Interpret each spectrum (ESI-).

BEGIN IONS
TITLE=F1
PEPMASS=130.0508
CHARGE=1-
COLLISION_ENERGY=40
59.060 24
61.988 83
88.041 100 C3H6NO2- loss of C2H2O
90.931 24
130.051 54 C5H8NO3- (precursor)
END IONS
The ion is C5H8NO3-. Retention 4.2 min.

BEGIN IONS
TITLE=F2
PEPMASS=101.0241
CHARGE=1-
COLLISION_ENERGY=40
59.014 95 C2H3O2- loss of C2H2O
60.017 82
101.024 100 C4H5O3- (precursor)
END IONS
C4H5O3-; most likely C4H6O3 as [M-H]-. No structure assigned. Retention 4.3 min.
Ranked candidates for C4H6O3 [M-H]-: 15% Acetic anhydride, CC(=O)OC(C)=O; 9% 3-hydroxybut-3-enoic Acid, C=C(O)CC(=O)O; 76% something else

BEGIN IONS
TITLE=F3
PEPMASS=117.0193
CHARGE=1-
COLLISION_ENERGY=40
59.014 34 C2H3O2- loss of C2H2O2
73.030 100 C3H5O2- loss of CO2
75.008 8 C2H3O3- loss of C2H2O
85.877 8
99.009 10 C4H3O3- loss of H2O
117.020 58 C4H5O4- (precursor)
END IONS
The ion is C4H5O4-. Retention 4.3 min.

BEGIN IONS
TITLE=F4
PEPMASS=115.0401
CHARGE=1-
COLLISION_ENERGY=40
59.014 61 C2H3O2- loss of C3H4O
71.014 81 C3H3O2- loss of C2H4O
71.050 100 C4H7O- loss of CO2
115.040 87 C5H7O3- (precursor)
END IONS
C5H7O3-; most likely C5H8O3 as [M-H]-. No structure assigned. Retention 4.3 min.
Ranked candidates for C5H8O3 [M-H]-: 18% 5-oxopentanoate, O=CCCCC(=O)O; 82% something else

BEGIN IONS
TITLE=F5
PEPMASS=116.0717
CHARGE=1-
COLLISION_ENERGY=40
59.014 5 C2H3O2- loss of C3H7N
73.030 2 C3H5O2- loss of C2H5N
74.025 4 C2H4NO2- loss of C3H6
89.015 5
116.072 100 C5H10NO2- (precursor)
END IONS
The ion is C5H10NO2-. Retention 4.2 min.

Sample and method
Organism or sample type: Homo sapiens
MS platform: Thermo Q Exactive Plus Orbitrap
Study design: Metabolomics of myeloid cells isolated from glioblastoma patients, comparing tumor-infiltrating cells with peripheral blood cells. The study examines the creatine pathway in tumor-associated myeloid cells.
Clinical group: glioblastoma
Material: peripheral blood myeloid cells
Run details: chromatography: HILIC; Water''s Xbridge amide (100 x 3mm, 3.5 um); treatment: PBMC
Study: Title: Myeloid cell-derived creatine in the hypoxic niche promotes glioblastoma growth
